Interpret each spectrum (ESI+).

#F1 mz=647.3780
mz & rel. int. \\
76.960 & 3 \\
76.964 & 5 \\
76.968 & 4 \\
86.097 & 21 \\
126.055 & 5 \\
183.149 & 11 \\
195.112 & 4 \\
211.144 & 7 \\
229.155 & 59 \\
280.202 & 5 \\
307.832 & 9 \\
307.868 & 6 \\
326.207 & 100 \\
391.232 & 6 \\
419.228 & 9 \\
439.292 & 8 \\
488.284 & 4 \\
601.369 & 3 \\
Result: Ion C32H51N6O8+, likely [M+H]+ of C32H50N6O8; structure open. Observed at 4.5 min.
Assigned peaks: 439.292 C22H39N4O5+; 419.228 C21H31N4O5+; 326.207 C16H28N3O4+; 280.202 C15H26N3O2+; 229.155 C11H21N2O3+; 211.144 C11H19N2O2+; 183.149 C10H19N2O+; 126.055 C6H8NO2+; 86.097 C5H12N+

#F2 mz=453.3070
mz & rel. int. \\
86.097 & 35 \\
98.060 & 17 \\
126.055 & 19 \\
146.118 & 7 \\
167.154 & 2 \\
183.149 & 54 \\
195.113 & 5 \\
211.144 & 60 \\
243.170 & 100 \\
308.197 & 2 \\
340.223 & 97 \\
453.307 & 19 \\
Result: Ion C23H41N4O5+, likely [M+H]+ of C23H40N4O5; structure open. Observed at 3.9 min.
Assigned peaks: 453.307 C23H41N4O5+ precursor; 340.223 C17H30N3O4+; 243.170 C12H23N2O3+; 211.144 C11H19N2O2+; 195.113 C10H15N2O2+; 183.149 C10H19N2O+; 146.118 C7H16NO2+; 126.055 C6H8NO2+; 98.060 C5H8NO+; 86.097 C5H12N+

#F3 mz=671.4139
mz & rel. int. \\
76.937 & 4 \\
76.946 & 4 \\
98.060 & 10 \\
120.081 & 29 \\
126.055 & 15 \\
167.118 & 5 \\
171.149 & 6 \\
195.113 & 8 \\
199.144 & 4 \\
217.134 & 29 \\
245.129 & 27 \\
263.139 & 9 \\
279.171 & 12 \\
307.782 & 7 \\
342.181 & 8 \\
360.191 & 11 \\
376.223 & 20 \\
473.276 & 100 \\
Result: Ion C35H55N6O7+, likely [M+H]+ of C35H54N6O7; structure open. Observed at 4.2 min.
Candidates for C35H54N6O7 [M+H]+, with the chance of each: CC(C)CC(NC(=O)C(Cc1ccccc1)NC(=O)C1CCCN1C(=O)C1CCCN1C(=O)C(NC(=O)C(N)C(C)C)C(C)C)C(=O)O 0.47; CCC(C)C(NC(=O)C(Cc1ccccc1)NC(=O)C1CCCN1C(=O)C1CCCN1C(=O)C(NC(=O)C(N)C(C)C)C(C)C)C(=O)O (in silico) 0.03; something else 0.50
Assigned peaks: 473.276 C25H37N4O5+; 376.223 C20H30N3O4+; 360.191 C17H24N6O3+•; 279.171 C15H23N2O3+; 263.139 C14H19N2O3+; 245.129 C14H17N2O2+; 217.134 C13H17N2O+; 199.144 C10H19N2O2+; 195.113 C10H15N2O2+; 171.149 C9H19N2O+; 167.118 C9H15N2O+; 126.055 C6H8NO2+; 120.081 C8H10N+; 98.060 C5H8NO+

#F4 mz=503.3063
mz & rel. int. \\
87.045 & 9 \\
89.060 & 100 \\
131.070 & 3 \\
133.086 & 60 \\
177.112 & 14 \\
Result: [M+H]+ of undecaethylene glycol (C22H46O12); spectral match. OCCOCCOCCOCCOCCOCCOCCOCCOCCOCCOCCO. Observed at 3.6 min.
Assigned peaks: 177.112 C8H17O4+; 133.086 C6H13O3+; 131.070 C6H11O3+; 89.060 C4H9O2+; 87.045 C4H7O2+

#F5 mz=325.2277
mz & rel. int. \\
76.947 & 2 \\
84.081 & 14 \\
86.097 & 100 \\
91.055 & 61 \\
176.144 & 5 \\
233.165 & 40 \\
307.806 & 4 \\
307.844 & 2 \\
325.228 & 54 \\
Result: Composition C21H29N2O+; not identified further. Observed at 4.4 min.
Assigned peaks: 325.228 C21H29N2O+ precursor; 233.165 C14H21N2O+ (C7H8 lost); 176.144 C12H18N+; 91.055 C7H7+; 86.097 C5H12N+; 84.081 C5H10N+

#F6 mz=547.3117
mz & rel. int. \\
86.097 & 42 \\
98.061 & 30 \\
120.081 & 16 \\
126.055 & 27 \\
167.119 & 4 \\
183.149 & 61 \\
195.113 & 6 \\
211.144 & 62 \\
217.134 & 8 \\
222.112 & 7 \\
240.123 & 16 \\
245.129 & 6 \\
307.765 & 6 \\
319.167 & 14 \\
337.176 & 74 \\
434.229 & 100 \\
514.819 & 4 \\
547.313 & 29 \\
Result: Ion C28H43N4O7+, likely [M+H]+ of C28H42N4O7; structure open. Likely class: Polypeptides. Observed at 3.5 min.
Assigned peaks: 547.313 C28H43N4O7+ precursor; 434.229 C22H32N3O6+; 337.176 C17H25N2O5+; 245.129 C14H17N2O2+; 240.123 C12H18NO4+; 222.112 C12H16NO3+; 217.134 C13H17N2O+; 211.144 C11H19N2O2+; 195.113 C10H15N2O2+; 183.149 C10H19N2O+; 167.119 C9H15N2O+; 126.055 C6H8NO2+; 120.081 C8H10N+; 98.061 C5H8NO+; 86.097 C5H12N+

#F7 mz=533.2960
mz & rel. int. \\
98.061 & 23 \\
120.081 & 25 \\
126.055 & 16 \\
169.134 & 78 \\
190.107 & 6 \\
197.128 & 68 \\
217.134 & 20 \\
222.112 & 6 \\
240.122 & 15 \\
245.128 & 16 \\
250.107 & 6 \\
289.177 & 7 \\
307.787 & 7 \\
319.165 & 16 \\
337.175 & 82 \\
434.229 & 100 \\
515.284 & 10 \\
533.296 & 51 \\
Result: Ion C27H41N4O7+, likely [M+H]+ of C27H40N4O7; structure open. Observed at 3.5 min.
Candidates for C27H40N4O7 [M+H]+, with the chance of each: CC(C)C(N)C(=O)N1CCCC1C(=O)N1CCCC1C(=O)NC(Cc1ccccc1)C(=O)OCC(O)CO (in silico) 0.20; something else 0.80
Assigned peaks: 533.296 C27H41N4O7+ precursor; 434.229 C22H32N3O6+ (C5H9NO lost); 337.175 C17H25N2O5+; 319.165 C17H23N2O4+; 250.107 C13H16NO4+; 245.128 C14H17N2O2+; 222.112 C12H16NO3+; 217.134 C13H17N2O+; 197.128 C10H17N2O2+; 190.107 C8H16NO4+; 169.134 C9H17N2O+; 126.055 C6H8NO2+; 120.081 C8H10N+; 98.061 C5H8NO+

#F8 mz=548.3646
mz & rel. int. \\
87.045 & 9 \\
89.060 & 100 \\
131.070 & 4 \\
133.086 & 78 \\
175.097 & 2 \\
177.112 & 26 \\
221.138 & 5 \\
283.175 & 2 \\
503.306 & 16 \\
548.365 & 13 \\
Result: Ion C24H54NO12+, likely [M+NH4]+ of C24H50O12; structure open. Observed at 3.6 min.
Candidates for C24H50O12 [M+NH4]+, with the chance of each: CCOCCOCCOCCOCCOCCOCCOCCOCCOCCOCCOCCO (in silico) 0.13; something else 0.87
Assigned peaks: 548.365 C24H54NO12+ precursor; 503.306 C22H47O12+ (C2H7N lost); 221.138 C10H21O5+; 177.112 C8H17O4+; 133.086 C6H13O3+; 131.070 C6H11O3+; 89.060 C4H9O2+; 87.045 C4H7O2+

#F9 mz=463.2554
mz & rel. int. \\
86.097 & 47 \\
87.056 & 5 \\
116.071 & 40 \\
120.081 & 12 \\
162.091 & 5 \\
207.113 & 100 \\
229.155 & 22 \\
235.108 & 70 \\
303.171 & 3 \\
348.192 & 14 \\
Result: Ion C23H35N4O6+, likely [M+H]+ of C23H34N4O6; structure open. Observed at 3.7 min.
Candidates for C23H34N4O6 [M+H]+, with the chance of each: CCC(C)C(NC(=O)C(Cc1ccccc1)NC(=O)C(N)CO)C(=O)N1CCCC1C(=O)O (in silico) 0.07; CC(C)CC(NC(=O)C(Cc1ccccc1)NC(=O)C(N)CO)C(=O)N1CCCC1C(=O)O (in silico) 0.07; something else 0.86
Assigned peaks: 348.192 C18H26N3O4+; 235.108 C12H15N2O3+; 229.155 C11H21N2O3+; 207.113 C11H15N2O2+; 162.091 C10H12NO+; 120.081 C8H10N+; 116.071 C5H10NO2+; 87.056 C3H7N2O+; 86.097 C5H12N+

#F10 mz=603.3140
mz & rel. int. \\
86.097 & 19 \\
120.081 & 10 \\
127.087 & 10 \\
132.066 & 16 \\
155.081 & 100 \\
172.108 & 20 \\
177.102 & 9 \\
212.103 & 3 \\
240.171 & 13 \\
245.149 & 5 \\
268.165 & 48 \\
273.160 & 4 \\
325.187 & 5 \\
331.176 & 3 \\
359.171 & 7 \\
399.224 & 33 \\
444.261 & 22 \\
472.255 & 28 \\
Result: Ion C29H43N6O8+, likely [M+H]+ of C29H42N6O8; structure open. Observed at 3.7 min.
Assigned peaks: 472.255 C24H34N5O5+; 399.224 C18H31N4O6+; 268.165 C13H22N3O3+; 245.149 C11H21N2O4+; 240.171 C12H22N3O2+; 177.102 C10H13N2O+; 172.108 C7H14N3O2+; 155.081 C7H11N2O2+; 132.066 C5H10NO3+; 127.087 C6H11N2O+; 120.081 C8H10N+; 86.097 C5H12N+

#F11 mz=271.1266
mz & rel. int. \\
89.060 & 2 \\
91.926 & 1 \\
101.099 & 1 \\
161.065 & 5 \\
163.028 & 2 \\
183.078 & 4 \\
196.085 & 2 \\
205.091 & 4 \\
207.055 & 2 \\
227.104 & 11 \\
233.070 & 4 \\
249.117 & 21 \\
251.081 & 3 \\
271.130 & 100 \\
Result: Not annotated. Observed at 3.7 min.

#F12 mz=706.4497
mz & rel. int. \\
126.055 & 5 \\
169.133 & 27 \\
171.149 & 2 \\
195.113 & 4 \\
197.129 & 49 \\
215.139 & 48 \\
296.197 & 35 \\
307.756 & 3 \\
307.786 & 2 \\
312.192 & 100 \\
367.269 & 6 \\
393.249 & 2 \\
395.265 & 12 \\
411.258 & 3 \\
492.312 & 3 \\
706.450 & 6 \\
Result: No confident match or formula. Observed at 3.7 min.

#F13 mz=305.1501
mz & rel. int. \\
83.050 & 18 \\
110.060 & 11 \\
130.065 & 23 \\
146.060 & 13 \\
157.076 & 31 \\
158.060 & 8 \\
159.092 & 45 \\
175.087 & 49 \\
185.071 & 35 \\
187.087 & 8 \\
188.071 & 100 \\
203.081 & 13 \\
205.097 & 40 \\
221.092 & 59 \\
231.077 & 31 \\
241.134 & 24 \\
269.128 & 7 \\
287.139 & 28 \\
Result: Ion C16H21N2O4+, likely [M+H]+ of C16H20N2O4; structure open. Observed at 4.4 min.
Assigned peaks: 287.139 C16H19N2O3+ (H2O lost); 269.128 C16H17N2O2+ (2 H2O lost); 241.134 C15H17N2O+ (CH2O2 + H2O lost); 231.077 C12H11N2O3+ (C4H10O lost); 221.092 C11H13N2O3+ (C5H8O lost); 205.097 C11H13N2O2+; 203.081 C11H11N2O2+; 188.071 C11H10NO2+; 187.087 C11H11N2O+; 185.071 C11H9N2O+; 175.087 C10H11N2O+; 159.092 C10H11N2+; 158.060 C10H8NO+; 157.076 C10H9N2+; 146.060 C9H8NO+; 130.065 C9H8N+; 110.060 C6H8NO+; 83.050 C5H7O+

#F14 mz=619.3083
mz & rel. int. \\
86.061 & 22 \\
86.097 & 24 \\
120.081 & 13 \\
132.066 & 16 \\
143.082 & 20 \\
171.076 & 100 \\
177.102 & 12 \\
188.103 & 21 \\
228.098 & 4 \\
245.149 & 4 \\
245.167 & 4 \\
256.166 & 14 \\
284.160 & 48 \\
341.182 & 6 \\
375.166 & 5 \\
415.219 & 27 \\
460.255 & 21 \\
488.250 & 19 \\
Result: Ion C29H43N6O9+, likely [M+H]+ of C29H42N6O9; structure open. Observed at 3.6 min.
Candidates for C29H42N6O9 [M+H]+, with the chance of each: CC(C)CC(NC(=O)CNC(=O)C1CC(O)CN1C(=O)C(Cc1ccccc1)NC(=O)CN)C(=O)N1CC(O)CC1C(=O)O (in silico) 0.12; CCC(C)C(NC(=O)CNC(=O)C1CC(O)CN1C(=O)C(Cc1ccccc1)NC(=O)CN)C(=O)N1CC(O)CC1C(=O)O (in silico) 0.03; something else 0.85
Assigned peaks: 488.250 C24H34N5O6+; 415.219 C18H31N4O7+; 375.166 C17H27O9+; 341.182 C15H25N4O5+; 284.160 C13H22N3O4+; 256.166 C12H22N3O3+; 188.103 C7H14N3O3+; 177.102 C10H13N2O+; 171.076 C7H11N2O3+; 143.082 C6H11N2O2+; 132.066 C5H10NO3+; 120.081 C8H10N+; 86.097 C5H12N+; 86.061 C4H8NO+

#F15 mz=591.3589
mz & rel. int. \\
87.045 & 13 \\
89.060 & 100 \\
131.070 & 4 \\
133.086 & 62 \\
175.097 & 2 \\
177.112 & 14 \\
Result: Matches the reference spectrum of HO-PEG13-OH. Formula C26H54O14, ion [M+H]+, structure OCCOCCOCCOCCOCCOCCOCCOCCOCCOCCOCCOCCOCCO. Observed at 3.8 min.
Assigned peaks: 177.112 C8H17O4+; 175.097 C8H15O4+; 133.086 C6H13O3+; 131.070 C6H11O3+; 89.060 C4H9O2+; 87.045 C4H7O2+

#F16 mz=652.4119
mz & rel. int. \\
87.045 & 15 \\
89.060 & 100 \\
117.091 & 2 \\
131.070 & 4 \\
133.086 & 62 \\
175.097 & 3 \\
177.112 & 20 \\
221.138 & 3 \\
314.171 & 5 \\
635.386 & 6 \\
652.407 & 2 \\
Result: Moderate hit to HO-PEG14-OH, C(COCCOCCOCCOCCOCCOCCOCCOCCO)OCCOCCOCCOCCOCCO; C28H58O15 as [M+NH4]+. The formula is firmer than the structure. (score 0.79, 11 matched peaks). Observed at 3.9 min.
Assigned peaks: 652.407 C28H62NO15+ precursor; 635.386 C28H59O15+ (NH3 lost); 221.138 C10H21O5+; 177.112 C8H17O4+; 175.097 C8H15O4+; 133.086 C6H13O3+; 131.070 C6H11O3+; 117.091 C6H13O2+; 89.060 C4H9O2+; 87.045 C4H7O2+

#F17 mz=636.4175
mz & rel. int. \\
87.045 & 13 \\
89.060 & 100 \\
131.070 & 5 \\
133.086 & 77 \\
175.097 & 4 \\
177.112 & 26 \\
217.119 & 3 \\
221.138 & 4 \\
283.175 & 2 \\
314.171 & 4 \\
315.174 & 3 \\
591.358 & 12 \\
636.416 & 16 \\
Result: Ion C28H62NO14+, likely [M+NH4]+ of C28H58O14; structure open. Observed at 3.8 min.
Candidates for C28H58O14 [M+NH4]+, with the chance of each: CCOCCOCCOCCOCCOCCOCCOCCOCCOCCOCCOCCOCCOCCO 0.19; OCCOCCOCCOCCOCCOCCOCCCCOCCOCCOCCOCCOCCOCCO (in silico) 0.13; something else 0.68
Assigned peaks: 636.416 C28H62NO14+ precursor; 591.358 C26H55O14+ (C2H7N lost); 221.138 C10H21O5+; 177.112 C8H17O4+; 133.086 C6H13O3+; 131.070 C6H11O3+; 89.060 C4H9O2+; 87.045 C4H7O2+

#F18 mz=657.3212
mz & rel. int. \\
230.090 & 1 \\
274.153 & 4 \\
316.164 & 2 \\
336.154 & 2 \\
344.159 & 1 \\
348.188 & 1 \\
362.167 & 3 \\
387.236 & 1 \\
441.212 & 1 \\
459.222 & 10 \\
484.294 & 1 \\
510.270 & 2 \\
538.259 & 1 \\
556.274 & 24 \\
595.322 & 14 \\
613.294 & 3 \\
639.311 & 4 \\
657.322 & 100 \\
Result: Ion C30H46N6NaO9+, likely [M+Na]+ of C30H46N6O9; structure open. Likely class: Polypeptides. Observed at 3.6 min.
Candidates for C30H46N6O9 [M+Na]+, with the chance of each: CC(C)CC(NC(=O)C1CCCN1C(=O)C1CCC(=O)N1)C(=O)N1CCCC1C(=O)N1CCCC1C(=O)NC(C(=O)O)C(C)O (in silico) 0.13; CCC(C)C(NC(=O)C1CCCN1C(=O)C1CCC(=O)N1)C(=O)N1CCCC1C(=O)N1CCCC1C(=O)NC(C(=O)O)C(C)O (in silico) 0.07; something else 0.80
Assigned peaks: 657.322 C30H46N6NaO9+ precursor; 639.311 C30H44N6NaO8+ (H2O lost); 595.322 C29H44N6NaO6+ (CH2O3 lost); 556.274 C26H39N5NaO7+; 484.294 C29H39N3NaO2+; 362.167 C13H24N5O7+; 344.159 C16H23N3NaO4+; 336.154 C14H23N3NaO5+; 316.164 C15H23N3NaO3+; 274.153 C13H21N3NaO2+; 230.090 C10H13N3NaO2+

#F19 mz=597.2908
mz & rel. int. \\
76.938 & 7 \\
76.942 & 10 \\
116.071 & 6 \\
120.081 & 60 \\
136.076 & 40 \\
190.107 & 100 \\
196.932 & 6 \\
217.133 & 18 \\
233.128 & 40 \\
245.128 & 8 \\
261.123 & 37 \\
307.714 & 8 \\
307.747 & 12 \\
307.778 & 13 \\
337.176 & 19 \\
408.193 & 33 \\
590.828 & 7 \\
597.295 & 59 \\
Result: Ion C31H41N4O8+, likely [M+H]+ of C31H40N4O8; structure open. Observed at 3.7 min.
Assigned peaks: 597.295 C31H41N4O8+ precursor; 408.193 C23H26N3O4+; 337.176 C17H25N2O5+; 261.123 C14H17N2O3+; 245.128 C14H17N2O2+; 233.128 C13H17N2O2+; 217.133 C13H17N2O+; 190.107 C8H16NO4+; 136.076 C8H10NO+; 120.081 C8H10N+; 116.071 C5H10NO2+

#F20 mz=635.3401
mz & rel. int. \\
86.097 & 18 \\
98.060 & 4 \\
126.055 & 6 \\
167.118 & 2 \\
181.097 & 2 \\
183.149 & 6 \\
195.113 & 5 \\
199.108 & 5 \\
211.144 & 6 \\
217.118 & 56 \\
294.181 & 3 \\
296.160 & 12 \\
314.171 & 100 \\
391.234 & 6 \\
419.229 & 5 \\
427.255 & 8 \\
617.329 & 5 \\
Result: Ion C30H47N6O9+, likely [M+H]+ of C30H46N6O9; structure open. Observed at 3.6 min.
Candidates for C30H46N6O9 [M+H]+, with the chance of each: CC(C)CC(NC(=O)C1CCCN1C(=O)C1CCC(=O)N1)C(=O)N1CCCC1C(=O)N1CCCC1C(=O)NC(C(=O)O)C(C)O (in silico) 0.13; CCC(C)C(NC(=O)C1CCCN1C(=O)C1CCC(=O)N1)C(=O)N1CCCC1C(=O)N1CCCC1C(=O)NC(C(=O)O)C(C)O (in silico) 0.03; something else 0.84
Assigned peaks: 617.329 C30H45N6O8+ (H2O lost); 427.255 C20H35N4O6+; 314.171 C14H24N3O5+; 296.160 C14H22N3O4+; 217.118 C9H17N2O4+; 211.144 C11H19N2O2+; 199.108 C9H15N2O3+; 195.113 C10H15N2O2+; 183.149 C10H19N2O+; 126.055 C6H8NO2+; 86.097 C5H12N+

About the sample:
Source: Pseudomonas sp.
Acquired on: Q-Exactive
Strain: SVMP4
Dataset: Non-targted MS/MS Natural Product Screening of Pseudomonas strains
